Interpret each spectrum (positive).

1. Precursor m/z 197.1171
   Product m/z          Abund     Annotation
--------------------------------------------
       197.117          10000 C11H17O3+ (precursor)
       179.107           9863    C11H15O2+
       161.096           2720     C11H13O+
       151.112            577     C10H15O+
       137.096            519      C9H13O+
       137.060            325      C8H9O2+
       135.117           5405      C10H15+
       133.101           3369      C10H13+
       123.117            205       C9H15+
       123.045            207      C7H7O2+
       121.065            367       C8H9O+
       119.086            439       C9H11+
       109.101            450       C8H13+
       109.065            281       C7H9O+
       107.086           3254       C8H11+
       105.070            766        C8H9+
        95.049            253       C6H7O+
        93.070           1074        C7H9+
        91.054            362        C7H7+
What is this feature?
C11H16O3, seen as [M+H]+. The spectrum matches Loliolide, CC1(C)CC(O)CC2(C)OC(=O)C=C12 (MSI level 2). No standard was run, so an isomer is possible. RT = 5.0 min

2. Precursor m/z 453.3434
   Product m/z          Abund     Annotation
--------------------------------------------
       453.344          10000 C24H45N4O4+ (precursor)
       435.333           3391  C24H43N4O3+
       417.322            158  C24H41N4O2+
       343.307             92
       336.229            925  C18H30N3O3+
       335.245            135
       326.281            499  C18H36N3O2+
       308.269            110
       228.160            232   C12H22NO3+
       227.176            179  C12H23N2O2+
       226.192           1048   C12H24N3O+
       210.149           2637   C12H20NO2+
       209.165           3000   C12H21N2O+
       192.138            105
       182.154            880    C11H20NO+
       147.117             69
       140.071            161    C7H10NO2+
       139.087            322    C7H11N2O+
       128.071            296    C6H10NO2+
       127.087            171    C6H11N2O+
       117.138             76
       111.044            204      C6H7O2+
       110.060             89
       100.112           3049      C6H14N+
       100.076             85
        83.086            257       C6H11+
Best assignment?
Ion formula C24H45N4O4+; adduct and structure open. RT = 4.7 min

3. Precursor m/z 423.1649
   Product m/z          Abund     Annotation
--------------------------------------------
       423.169           2571 C21H27O9+ (precursor)
       405.156           1565    C21H25O8+
       391.146            909
       387.145            724    C21H23O7+
       369.133            557    C21H21O6+
       359.151            978
       345.134            886    C19H21O6+
       341.139            744    C20H21O5+
       327.124            829    C19H19O5+
       317.138            643
       313.142            755
       299.129           1005    C18H19O4+
       297.149            542    C19H21O3+
       285.149            666    C18H21O3+
       281.152            543
       281.118            835    C18H17O3+
       271.133            671    C17H19O3+
       255.102            564    C16H15O3+
       253.122            818    C17H17O2+
       243.101            634
       241.124            590
       239.107            626    C16H15O2+
       229.124            619
       229.087            582    C14H13O3+
       223.112            589     C16H15O+
       221.137            891
       211.112            610     C15H15O+
       199.126            543
       197.095            538     C14H13O+
       177.112           3057     C8H17O4+
       155.099            826
       133.086           6602     C6H13O3+
       102.068           1107
        89.060          10000      C4H9O2+
        87.044           1355      C4H7O2+
        80.055           1581
Identity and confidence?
C21H27O9+; most likely C21H26O9 as [M+H]+. No structure assigned. RT = 5.2 min

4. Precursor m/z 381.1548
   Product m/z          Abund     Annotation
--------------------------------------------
       381.153          10000 C19H25O8+ (precursor)
       363.144           6999    C19H23O7+
       349.137           4392
       345.133           4277    C19H21O6+
       335.150           5016    C18H23O6+
       321.134           2630    C17H21O6+
       317.139           5354    C18H21O5+
       303.124           4507
       299.128           4802    C18H19O4+
       289.143           2856    C17H21O4+
       285.113           2315    C17H17O4+
       275.128           2958    C16H19O4+
       271.133           4279    C17H19O3+
       261.112           2410    C15H17O4+
       257.117           4046    C16H17O3+
       243.138           3014    C16H19O2+
       243.102           4001    C15H15O3+
       239.107           2789    C16H15O2+
       229.123           4523    C15H17O2+
       229.086           2465    C14H13O3+
       227.143           2682     C16H19O+
       225.128           2440     C16H17O+
       215.107           2939    C14H15O2+
       213.128           3006     C15H17O+
       211.111           2704     C15H15O+
       203.106           2594    C13H15O2+
       201.090           2726
       199.112           2395     C14H15O+
       189.091           3079    C12H13O2+
       187.075           2574    C12H11O2+
       185.096           2684     C13H13O+
       181.142           2972
       180.139           3132
       161.096           2386     C11H13O+
       135.080           2386      C9H11O+
       119.086           2667       C9H11+
Which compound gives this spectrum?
C19H25O8+; most likely C19H24O8 as [M+H]+. No structure assigned. RT = 5.0 min.
Candidates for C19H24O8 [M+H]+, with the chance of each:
- 0.09 Cedronolactone E, CC1C(O)C2=C3C(C)(CC4OC(=O)C(O)C1C34CO)C1OC(=O)CC1(C)O2
- 0.05 CC(C)c1oc(=O)cc2c1C(O)C1OC(=O)C3(C)C(O)C(O)C(O)C2(C)C13 (in silico)
- 0.03 CC(C)c1oc(=O)cc2c1C(O)C1OC(=O)C3(C)CC(O)C(O)C2(C)C13O (in silico)
- 0.83 none of these

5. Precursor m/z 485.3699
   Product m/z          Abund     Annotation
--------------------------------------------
       485.371          10000 C25H49N4O5+ (precursor)
       467.364            406
       467.151            322
       453.342            285
       449.148            253
       343.307            342  C18H39N4O2+
       337.214            330
       336.229            219
       303.122            260
       299.127            199
       287.129            217
       271.131            220
       265.125            214
       259.202            544  C13H27N2O3+
       245.119            243
       242.177            476
       241.085            209
       239.107            216    C16H15O2+
       230.919            193
       228.160            194   C12H22NO3+
       227.176            465  C12H23N2O2+
       210.149           2817   C12H20NO2+
       209.165           1390   C12H21N2O+
       189.092            205    C12H13O2+
       185.097            196     C13H13O+
       183.118            203      C14H15+
       182.154            536    C11H20NO+
       167.070            206     C9H11O3+
       151.076            193     C9H11O2+
       139.075            199     C8H11O2+
       139.039            219      C7H7O3+
       128.071            418    C6H10NO2+
       121.065            250       C8H9O+
       111.044            403      C6H7O2+
       100.112           3662      C6H14N+
        85.065            193       C5H9O+
Which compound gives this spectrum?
C25H49N4O5+; most likely C25H48N4O5 as [M+H]+. No structure assigned. RT = 4.7 min

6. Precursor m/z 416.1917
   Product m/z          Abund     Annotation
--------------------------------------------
       399.166           4621    C19H27O9+
       381.194           3110
       381.156           9789
       381.117           3956
       375.142           3152
       367.139           5123    C18H23O8+
       363.144           9225    C19H23O7+
       363.106           3253
       353.162           7106
       353.123           4042    C17H21O8+
       349.129           6013    C18H21O7+
       345.134           3919    C19H21O6+
       339.145           3670
       335.149          10000    C18H23O6+
       335.113           2978    C17H19O7+
       331.118           4324    C18H19O6+
       321.134           6216    C17H21O6+
       317.139           5313    C18H21O5+
       303.123           7784    C17H19O5+
       293.138           3526    C16H21O5+
       289.106           4639    C16H17O5+
       285.111           3018    C17H17O4+
       275.128           6286    C16H19O4+
       275.092           3139
       271.097           3498    C16H15O4+
       261.113           3874
       247.096           2967
       243.101           4938
       231.102           3306
       229.123           4295
       215.107           3760    C14H15O2+
       197.097           3081     C14H13O+
       189.091           3059    C12H13O2+
       175.076           3152    C11H11O2+
       171.117           3192      C13H15+
       163.076           3344    C10H11O2+
Annotation?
C19H30NO9+; most likely C19H26O9 as [M+NH4]+. No structure assigned. RT = 5.3 min

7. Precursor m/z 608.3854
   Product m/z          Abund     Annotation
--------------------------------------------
       605.500            473
       591.356            558
       526.278            479
       366.325            490
       177.112           1459     C8H17O4+
       171.065            555     C8H11O4+
       133.086           6768     C6H13O3+
        89.060          10000      C4H9O2+
        87.044           1471      C4H7O2+
Identity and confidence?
C26H54O14, seen as [M+NH4]+; assigned to HO-PEG13-OH, OCCOCCOCCOCCOCCOCCOCCOCCOCCOCCOCCOCCOCCO. RT = 4.6 min.
Candidates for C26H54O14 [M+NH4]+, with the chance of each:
- 0.96 HO-PEG13-OH, OCCOCCOCCOCCOCCOCCOCCOCCOCCOCCOCCOCCOCCO
- 0.04 none of these

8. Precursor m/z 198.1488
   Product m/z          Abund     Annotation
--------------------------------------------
       198.149           2406 C11H20NO2+ (precursor)
       180.138            311
       170.154          10000    C10H20NO+
       152.143            410     C10H18N+
       100.076            211
        91.054           1024        C7H7+
        88.112           1083      C5H14N+
        85.065            539       C5H9O+
What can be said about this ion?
Ion formula C11H20NO2+; adduct and structure open. RT = 4.8 min

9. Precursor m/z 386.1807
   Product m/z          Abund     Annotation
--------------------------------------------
       369.156           4353
       369.116           2111
       351.181           2377
       351.144          10000    C18H23O7+
       351.107           1831
       337.129           2010    C17H21O7+
       333.170           1500
       333.134           5713    C18H21O6+
       326.125           1587
       323.149           3740    C17H23O6+
       323.112           2219    C16H19O7+
       319.119           2020    C17H19O6+
       309.135           2125
       305.138           6519    C17H21O5+
       305.102           2061    C16H17O6+
       291.123           3562    C16H19O5+
       287.129           3196    C17H19O4+
       277.144           2230    C16H21O4+
       273.113           3767    C16H17O4+
       266.103           3044   C13H16NO5+
       263.127           1577    C15H19O4+
       259.133           2932    C16H19O3+
       247.096           1344
       245.118           2439    C15H17O3+
       245.081           1439
       241.122           1699    C16H17O2+
       233.117           1497    C14H17O3+
       231.102           2190
       227.107           2595    C15H15O2+
       219.102           1433    C13H15O3+
       217.123           1471    C14H17O2+
       215.107           1445
       203.107           2441    C13H15O2+
       189.091           1460    C12H13O2+
       157.102           1407      C12H13+
       147.080           1329     C10H11O+
Annotation?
Ion formula C18H28NO8+; adduct and structure open. RT = 4.9 min

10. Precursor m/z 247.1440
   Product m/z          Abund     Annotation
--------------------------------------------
       247.145           8608 C14H19N2O2+ (precursor)
       230.139            229
       230.118           3223   C14H16NO2+
       229.136            205
       229.100            215
       218.105            263
       215.118           1703   C13H15N2O+
       212.108            864    C14H14NO+
       204.138            378
       202.123          10000    C13H16NO+
       201.127            320
       201.077            226
       200.095            526
       188.107            590    C12H14NO+
       187.112            500     C13H15O+
       187.076            216
       184.112            302
       176.143            209
       176.107            396
       174.128           1167     C12H16N+
       174.091           1465    C11H12NO+
       173.108            538    C11H13N2+
       173.083            278
       159.117            557      C12H15+
       147.080            242
       145.101            214
       131.086            216
       124.087            358
       107.086            213
       105.070            221
What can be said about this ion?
Ion formula C14H19N2O2+; adduct and structure open. RT = 5.1 min

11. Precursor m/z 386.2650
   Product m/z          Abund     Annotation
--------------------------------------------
       386.268           2039 C19H36N3O5+ (precursor)
       369.239           2656  C19H33N2O5+
       369.163            366
       368.254            251
       354.239            688  C18H32N3O4+
       351.146            685
       337.212           2563  C18H29N2O4+
       333.135            490
       323.150            286
       305.140            416
       291.123            215
       287.128            242
       259.202           1355  C13H27N2O3+
       245.117            239
       242.175           1952   C13H24NO3+
       228.160           1266   C12H22NO3+
       227.175           1036  C12H23N2O2+
       210.149          10000   C12H20NO2+
       209.165            452   C12H21N2O+
       192.138            212
       182.154           2607    C11H20NO+
       140.070            513    C7H10NO2+
       128.071           1403    C6H10NO2+
       114.091            249
       111.044            846      C6H7O2+
       100.112           1852      C6H14N+
       100.076            366
        83.086            225
Best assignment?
C19H36N3O5+; most likely C19H35N3O5 as [M+H]+. No structure assigned. RT = 4.8 min

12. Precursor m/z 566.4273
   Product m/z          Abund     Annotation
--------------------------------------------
       566.427          10000 C30H56N5O5+ (precursor)
       548.417           2791  C30H54N5O4+
       513.182            332
       464.007            292
       439.364            925  C24H47N4O3+
       435.332            673  C24H43N4O3+
       339.277            442
       326.280           1089  C18H36N3O2+
       322.248            421
       309.254            902  C18H33N2O2+
       308.269            442   C18H34N3O+
       230.223            275   C12H28N3O+
       228.158            342
       224.144            250     C16H18N+
       213.196           1357   C12H25N2O+
       209.165            660   C12H21N2O+
       196.170           1464    C12H22NO+
       126.092            314     C7H12NO+
       114.092           1219     C6H12NO+
       100.112            864      C6H14N+
        96.081            455      C6H10N+
        81.054            246
Which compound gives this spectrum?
C30H56N5O5+; most likely C30H55N5O5 as [M+H]+. No structure assigned. RT = 5.1 min

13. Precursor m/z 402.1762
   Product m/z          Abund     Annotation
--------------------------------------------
       385.151           2524    C18H25O9+
       367.177           1816
       367.139          10000    C18H23O8+
       367.102           1729
       361.129           1869
       353.124           2264    C17H21O8+
       349.165           3489
       349.128           5732    C18H21O7+
       339.145           4099    C17H23O7+
       335.112           3857    C17H19O7+
       331.155           1724
       331.117           1970
       325.128           2394    C16H21O7+
       321.133           7510    C17H21O6+
       317.101           1793
       307.118           4102    C16H19O6+
       303.160           2031
       303.123           3303    C17H19O5+
       293.139           1962    C16H21O5+
       293.103           2122    C15H17O6+
       289.142           1957
       289.107           3489    C16H17O5+
       279.122           3254
       275.128           2483    C16H19O4+
       271.097           2825    C16H15O4+
       261.112           4060    C15H17O4+
       247.096           1960
       243.102           2759    C15H15O3+
       233.118           1798    C14H17O3+
       233.081           1781
       229.122           1744    C15H17O2+
       219.102           2139    C13H15O3+
       215.107           1740    C14H15O2+
       203.106           2233    C13H15O2+
       201.091           1899    C13H13O2+
       175.112           1890     C12H15O+
What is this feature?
C18H28NO9+; most likely C18H24O9 as [M+NH4]+. No structure assigned. RT = 4.9 min

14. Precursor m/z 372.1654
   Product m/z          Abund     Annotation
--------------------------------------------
       355.139           6108    C17H23O8+
       337.165           4949
       337.128          10000    C17H21O7+
       323.113           2249    C16H19O7+
       319.154           3621
       319.118           4731    C17H19O6+
       309.134           4709    C16H21O6+
       305.103           2344    C16H17O6+
       301.143           1570
       295.118           1959    C15H19O6+
       291.158           1495
       291.123           7046    C16H19O5+
       277.107           3918    C15H17O5+
       273.148           2252
       273.114           2856
       263.128           2130    C15H19O4+
       259.132           1517
       259.096           3254    C15H15O4+
       249.113           2048    C14H17O4+
       245.117           2627    C15H17O3+
       235.096           1423    C13H15O4+
       233.118           1599    C14H17O3+
       231.103           2656    C14H15O3+
       229.123           1307    C15H17O2+
       217.123           2432    C14H17O2+
       217.086           1373
       213.127           1377     C15H17O+
       213.092           1421    C14H13O2+
       203.106           1938    C13H15O2+
       189.091           1390    C12H13O2+
       187.112           1288     C13H15O+
       177.091           1357    C11H13O2+
       161.096           1284     C11H13O+
       159.117           1456      C12H15+
       135.080           1493      C9H11O+
       109.065           1346       C7H9O+
Identity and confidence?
C17H26NO8+; most likely C17H22O8 as [M+NH4]+. No structure assigned. RT = 4.9 min

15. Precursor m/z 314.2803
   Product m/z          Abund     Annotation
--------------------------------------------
       314.280          10000 C17H36N3O2+ (precursor)
       297.133            315
       296.270            284   C17H34N3O+
       296.149             79
       282.134             89
       282.099            141
       279.123            324
       279.088             85
       268.118             82
       261.112            113
       251.128            132
       233.118            133
       227.176            644  C12H23N2O2+
       219.102            120
       209.165           1220
       209.120            485
       205.123             87
       198.149           3838   C11H20NO2+
       191.107             79
       177.091             86
       170.154           2080    C10H20NO+
       139.086            113
       117.139            264     C6H17N2+
       110.060             81
       100.112           3931      C6H14N+
        88.112            359      C5H14N+
        85.065            141
        83.086            167       C6H11+
What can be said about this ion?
C17H36N3O2+; most likely C17H35N3O2 as [M+H]+. No structure assigned. RT = 4.7 min.
Candidates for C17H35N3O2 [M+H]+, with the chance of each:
- 0.20 CCCCCNC(=O)CCCCC(=O)NCCCCCCN (in silico)
- 0.80 none of these

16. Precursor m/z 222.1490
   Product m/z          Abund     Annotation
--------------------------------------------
       222.149          10000 C13H20NO2+ (precursor)
       213.168            530
       204.138           6055    C13H18NO+
       204.102            159
       197.202            131
       176.144            556     C12H18N+
       162.091            245    C10H12NO+
       152.144            336     C10H18N+
        84.079            409
Identity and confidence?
Ion formula C13H20NO2+; adduct and structure open. RT = 5.3 min

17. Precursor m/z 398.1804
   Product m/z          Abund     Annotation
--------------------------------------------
       398.184           3271 C19H28NO8+ (precursor)
       381.155           7222    C19H25O8+
       380.176           1349
       380.136           1844
       366.156           1473   C18H24NO7+
       363.145          10000    C19H23O7+
       363.105           2800
       349.131           1509
       345.171           2852
       345.133           4719    C19H21O6+
       335.149           4827    C18H23O6+
       335.113           1910    C17H19O7+
       334.130           1772
       327.158           1492
       327.123           1718    C19H19O5+
       321.133           1747    C17H21O6+
       320.115           2281
       317.139           4785    C18H21O5+
       317.103           1855    C17H17O6+
       303.124           2581
       299.164           1545
       299.128           2925    C18H19O4+
       289.145           2133    C17H21O4+
       285.113           1658    C17H17O4+
       275.128           2294    C16H19O4+
       271.132           3008    C17H19O3+
       257.118           3140    C16H17O3+
       247.097           1414    C14H15O4+
       243.139           1383    C16H19O2+
       243.102           1691
       241.123           1583    C16H17O2+
       239.107           1445    C16H15O2+
       229.123           2471    C15H17O2+
       213.091           1466    C14H13O2+
       189.091           1384    C12H13O2+
       171.117           1582      C13H15+
Best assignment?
C19H28NO8+; most likely C19H24O8 as [M+NH4]+. No structure assigned. RT = 4.9 min

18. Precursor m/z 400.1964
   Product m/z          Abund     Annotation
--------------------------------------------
       400.202           8524 C19H30NO8+ (precursor)
       383.171           4244    C19H27O8+
       383.128           5450
       382.150           2646
       365.160          10000    C19H25O7+
       365.122           8712
       347.149           8129    C19H23O6+
       347.112           3344
       337.165           4951    C18H25O6+
       337.128           7230    C17H21O7+
       333.135           2564
       333.095           2673
       329.138           4001
       323.148           2347    C17H23O6+
       323.112           3867    C16H19O7+
       319.154           6792    C18H23O5+
       319.117           5188    C17H19O6+
       305.138           5061    C17H21O5+
       305.102           3985    C16H17O6+
       303.159           2351    C18H23O4+
       301.143           4924    C18H21O4+
       287.128           4882    C17H19O4+
       287.092           3138    C16H15O5+
       277.109           3009
       275.128           2790    C16H19O4+
       273.113           4052    C16H17O4+
       269.118           3016    C17H17O3+
       259.133           4019    C16H19O3+
       259.097           4775
       245.118           3275
       241.122           3073    C16H17O2+
       231.101           2869
       227.107           2385
       217.122           2644    C14H17O2+
       215.107           3060    C14H15O2+
       203.106           2789    C13H15O2+
Which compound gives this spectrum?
C19H30NO8+; most likely C19H26O8 as [M+NH4]+. No structure assigned. RT = 5.1 min

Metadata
Source given for the study: environmental samples
Mass spectrometer: Q Exactive
Method: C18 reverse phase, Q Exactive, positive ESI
Extract: solid phase extraction (PPL), methanol
Material: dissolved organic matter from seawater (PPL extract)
Project: Lab ETNP 2017 and 2018
